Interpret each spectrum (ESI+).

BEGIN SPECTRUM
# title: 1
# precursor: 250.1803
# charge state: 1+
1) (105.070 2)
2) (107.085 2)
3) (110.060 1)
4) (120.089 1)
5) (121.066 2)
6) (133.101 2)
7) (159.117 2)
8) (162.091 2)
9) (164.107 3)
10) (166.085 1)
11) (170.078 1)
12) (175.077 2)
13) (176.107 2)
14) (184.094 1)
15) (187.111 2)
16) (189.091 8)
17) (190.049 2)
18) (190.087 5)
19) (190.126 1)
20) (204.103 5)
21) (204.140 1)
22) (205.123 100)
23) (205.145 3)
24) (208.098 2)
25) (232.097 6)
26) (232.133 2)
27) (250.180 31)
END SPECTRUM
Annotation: Composition C15H24NO2+; not identified further. (p = 0.98). Retention time: 3.9 min.
Peak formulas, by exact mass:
250.180 C15H24NO2+ precursor
205.123 C13H17O2+ (loss of C2H7N)

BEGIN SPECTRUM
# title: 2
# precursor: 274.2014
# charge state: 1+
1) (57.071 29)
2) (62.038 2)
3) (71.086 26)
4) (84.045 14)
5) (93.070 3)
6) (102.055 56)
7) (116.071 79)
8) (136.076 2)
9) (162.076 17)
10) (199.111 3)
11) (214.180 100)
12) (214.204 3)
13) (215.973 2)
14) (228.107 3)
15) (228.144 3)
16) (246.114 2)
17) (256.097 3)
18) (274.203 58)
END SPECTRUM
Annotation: Composition C14H28NO4+; not identified further. Class: Carboxylic acids and derivatives. (p = 1.00). Retention time: 4.0 min.
Peak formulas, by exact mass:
274.203 C14H28NO4+ precursor
214.180 C12H24NO2+ (loss of C2H4O2)
162.076 C6H12NO4+ (loss of C8H16)
116.071 C5H10NO2+ (loss of C9H18O2)
102.055 C4H8NO2+ (loss of C10H20O2)
84.045 C4H6NO+ (loss of C10H22O3)
71.086 C5H11+
57.071 C4H9+

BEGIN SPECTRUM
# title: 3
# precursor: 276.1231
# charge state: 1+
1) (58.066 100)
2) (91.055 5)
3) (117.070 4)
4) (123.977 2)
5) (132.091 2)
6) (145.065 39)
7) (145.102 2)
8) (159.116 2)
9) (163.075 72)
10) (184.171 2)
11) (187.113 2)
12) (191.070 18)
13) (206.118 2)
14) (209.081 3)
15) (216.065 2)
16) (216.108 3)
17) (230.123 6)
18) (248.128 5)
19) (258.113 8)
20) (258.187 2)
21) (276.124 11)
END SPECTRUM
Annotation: Composition C15H18NO4+; not identified further. Class: Carboxylic acids and derivatives. (p = 1.00). Retention time: 4.2 min.
Peak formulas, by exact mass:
276.124 C15H18NO4+ precursor
258.113 C15H16NO3+ (loss of H2O)
191.070 C11H11O3+ (loss of C4H7NO)
163.075 C10H11O2+ (loss of C5H7NO2)
145.065 C10H9O+ (loss of C5H9NO3)
91.055 C7H7+ (loss of C8H11NO4)
58.066 C3H8N+

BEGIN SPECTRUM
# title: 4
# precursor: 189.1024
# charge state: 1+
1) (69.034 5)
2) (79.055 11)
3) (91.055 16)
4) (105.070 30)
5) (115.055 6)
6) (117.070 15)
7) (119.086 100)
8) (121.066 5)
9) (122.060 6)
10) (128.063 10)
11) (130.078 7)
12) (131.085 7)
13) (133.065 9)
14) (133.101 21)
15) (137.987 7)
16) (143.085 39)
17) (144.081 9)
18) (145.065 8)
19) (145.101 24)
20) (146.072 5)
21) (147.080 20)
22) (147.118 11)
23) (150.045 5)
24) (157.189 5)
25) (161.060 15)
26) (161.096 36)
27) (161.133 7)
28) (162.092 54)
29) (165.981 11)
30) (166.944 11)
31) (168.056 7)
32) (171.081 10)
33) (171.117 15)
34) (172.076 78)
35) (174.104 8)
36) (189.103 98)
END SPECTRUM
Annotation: Composition C11H13N2O+; not identified further. (p = 0.95). Retention time: 4.4 min.
Peak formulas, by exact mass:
189.103 C11H13N2O+ precursor
172.076 C11H10NO+ (loss of NH3)
162.092 C10H12NO+ (loss of HCN)
147.080 C10H11O+ (loss of CH2N2)
145.065 C10H9O+ (loss of CH4N2)
144.081 C10H10N+ (loss of CH3NO)
133.101 C10H13+ (loss of CN2O)
133.065 C9H9O+ (loss of C2H4N2)
131.085 C10H11+ (loss of CH2N2O)
128.063 C10H8+•
122.060 C7H8NO+ (loss of C4H5N)
121.066 C8H9O+ (loss of C3H4N2)
119.086 C9H11+ (loss of C2H2N2O)
117.070 C9H9+ (loss of C2H4N2O)
115.055 C9H7+ (loss of C2H6N2O)
105.070 C8H9+ (loss of C3H4N2O)
91.055 C7H7+ (loss of C4H6N2O)
79.055 C6H7+ (loss of C5H6N2O)
69.034 C4H5O+ (loss of C7H8N2)

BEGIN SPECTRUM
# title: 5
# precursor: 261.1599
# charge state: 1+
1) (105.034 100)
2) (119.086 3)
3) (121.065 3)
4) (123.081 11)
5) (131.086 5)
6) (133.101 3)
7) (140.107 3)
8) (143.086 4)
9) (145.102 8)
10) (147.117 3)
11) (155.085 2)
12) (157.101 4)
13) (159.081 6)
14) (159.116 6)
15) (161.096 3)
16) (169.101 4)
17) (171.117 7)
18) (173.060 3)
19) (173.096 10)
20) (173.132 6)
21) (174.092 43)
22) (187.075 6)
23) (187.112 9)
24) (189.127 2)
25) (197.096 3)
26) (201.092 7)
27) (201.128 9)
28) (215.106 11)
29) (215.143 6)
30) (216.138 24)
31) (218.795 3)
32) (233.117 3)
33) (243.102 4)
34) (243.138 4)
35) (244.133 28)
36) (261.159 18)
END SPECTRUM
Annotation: C15H21N2O2+; most likely C15H20N2O2 as [M+H]+. No structure assigned. (p = 0.80). Retention time: 4.6 min.
Peak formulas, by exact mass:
261.159 C15H21N2O2+ precursor
244.133 C15H18NO2+ (loss of NH3)
216.138 C14H18NO+ (loss of CH3NO)
201.128 C14H17O+ (loss of CH4N2O)
201.092 C13H13O2+ (loss of C2H8N2)
187.112 C13H15O+ (loss of C2H6N2O)
187.075 C12H11O2+ (loss of C3H10N2)
174.092 C11H12NO+ (loss of C4H9NO)
173.132 C13H17+ (loss of C2H4N2O2)
173.096 C12H13O+ (loss of C3H8N2O)
171.117 C13H15+ (loss of C2H6N2O2)
159.116 C12H15+ (loss of C3H6N2O2)
159.081 C11H11O+ (loss of C4H10N2O)
145.102 C11H13+ (loss of C4H8N2O2)
131.086 C10H11+ (loss of C5H10N2O2)
123.081 C8H11O+ (loss of C7H10N2O)
105.034 C7H5O+ (loss of C8H16N2O)

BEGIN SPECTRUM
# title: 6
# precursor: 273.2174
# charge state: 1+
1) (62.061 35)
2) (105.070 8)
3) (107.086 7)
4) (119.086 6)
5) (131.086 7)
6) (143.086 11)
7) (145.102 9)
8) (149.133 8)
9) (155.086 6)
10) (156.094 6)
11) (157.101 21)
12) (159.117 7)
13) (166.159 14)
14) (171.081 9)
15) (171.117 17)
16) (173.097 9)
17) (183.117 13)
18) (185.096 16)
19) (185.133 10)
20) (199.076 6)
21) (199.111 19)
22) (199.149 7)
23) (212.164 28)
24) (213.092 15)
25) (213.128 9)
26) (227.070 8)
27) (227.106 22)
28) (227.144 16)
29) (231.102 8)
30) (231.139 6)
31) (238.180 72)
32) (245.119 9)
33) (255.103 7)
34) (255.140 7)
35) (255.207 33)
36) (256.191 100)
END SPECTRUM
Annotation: C14H29N2O3+; most likely C14H28N2O3 as [M+H]+. No structure assigned. (p = 0.93). Retention time: 4.7 min.
Candidates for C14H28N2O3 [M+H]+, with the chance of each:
0.29 N'-(2-hydroxyethyl)dodecanediamide, NC(=O)CCCCCCCCCCC(=O)NCCO
0.71 none of these
Peak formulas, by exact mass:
256.191 C14H26NO3+ (loss of NH3)
255.207 C14H27N2O2+ (loss of H2O)
238.180 C14H24NO2+ (loss of H2O + NH3)
212.164 C12H22NO2+ (loss of C2H7NO)
166.159 C11H20N+ (loss of C3H9NO3)
159.117 C12H15+ (loss of C2H14N2O3)
149.133 C11H17+ (loss of C3H12N2O3)
145.102 C11H13+ (loss of C3H16N2O3)
143.086 C11H11+ (loss of C3H18N2O3)
131.086 C10H11+ (loss of C4H18N2O3)
119.086 C9H11+ (loss of C5H18N2O3)
107.086 C8H11+ (loss of C6H18N2O3)
105.070 C8H9+ (loss of C6H20N2O3)
62.061 C2H8NO+

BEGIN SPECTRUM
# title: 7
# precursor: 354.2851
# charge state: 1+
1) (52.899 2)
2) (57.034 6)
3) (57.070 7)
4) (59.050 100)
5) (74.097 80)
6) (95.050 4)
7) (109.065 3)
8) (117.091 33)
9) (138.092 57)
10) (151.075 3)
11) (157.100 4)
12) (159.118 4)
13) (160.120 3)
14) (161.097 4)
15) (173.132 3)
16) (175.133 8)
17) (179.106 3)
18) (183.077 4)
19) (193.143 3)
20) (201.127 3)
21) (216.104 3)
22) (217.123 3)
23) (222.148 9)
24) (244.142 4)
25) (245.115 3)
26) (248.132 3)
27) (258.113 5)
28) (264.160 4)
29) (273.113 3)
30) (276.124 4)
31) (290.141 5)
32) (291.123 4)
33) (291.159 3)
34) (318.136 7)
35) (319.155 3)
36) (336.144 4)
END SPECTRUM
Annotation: Composition C17H40NO6+; not identified further. Class: Organooxygen compounds. (p = 0.91). Retention time: 4.7 min.
Peak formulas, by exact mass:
175.133 C9H19O3+ (loss of C8H21NO3)
117.091 C6H13O2+
59.050 C3H7O+
57.070 C4H9+
57.034 C3H5O+

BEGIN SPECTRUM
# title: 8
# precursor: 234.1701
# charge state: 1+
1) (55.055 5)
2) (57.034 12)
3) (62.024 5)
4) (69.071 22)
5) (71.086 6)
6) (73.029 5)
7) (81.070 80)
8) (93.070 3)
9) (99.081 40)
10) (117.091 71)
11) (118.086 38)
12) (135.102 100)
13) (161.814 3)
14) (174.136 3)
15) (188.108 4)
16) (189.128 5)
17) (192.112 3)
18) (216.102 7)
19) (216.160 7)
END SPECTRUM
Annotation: Composition C11H24NO4+; not identified further. Class: Carboxylic acids and derivatives. (p = 1.00). Retention time: 4.8 min.
Peak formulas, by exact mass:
216.160 C11H22NO3+ (loss of H2O)
135.102 C6H15O3+ (loss of C5H9NO)
118.086 C5H12NO2+ (loss of C6H12O2)
117.091 C6H13O2+ (loss of C5H11NO2)
99.081 C6H11O+ (loss of C5H13NO3)
81.070 C6H9+ (loss of C5H15NO4)
73.029 C3H5O2+ (loss of C8H19NO2)
71.086 C5H11+ (loss of C6H13NO4)
69.071 C5H9+ (loss of C6H15NO4)
62.024 CH4NO2+ (loss of C10H20O2)
57.034 C3H5O+ (loss of C8H19NO3)
55.055 C4H7+ (loss of C7H17NO4)

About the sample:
Source given for the study: environmental samples
Acquired on: Q Exactive HF
Preparation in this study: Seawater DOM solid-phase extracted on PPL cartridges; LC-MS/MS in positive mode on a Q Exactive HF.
Method: LC-MS/MS positive mode, Q Exactive HF
Setting: ocean cast 12
Extract: PPL solid-phase extraction
Material: seawater dissolved organic matter
Data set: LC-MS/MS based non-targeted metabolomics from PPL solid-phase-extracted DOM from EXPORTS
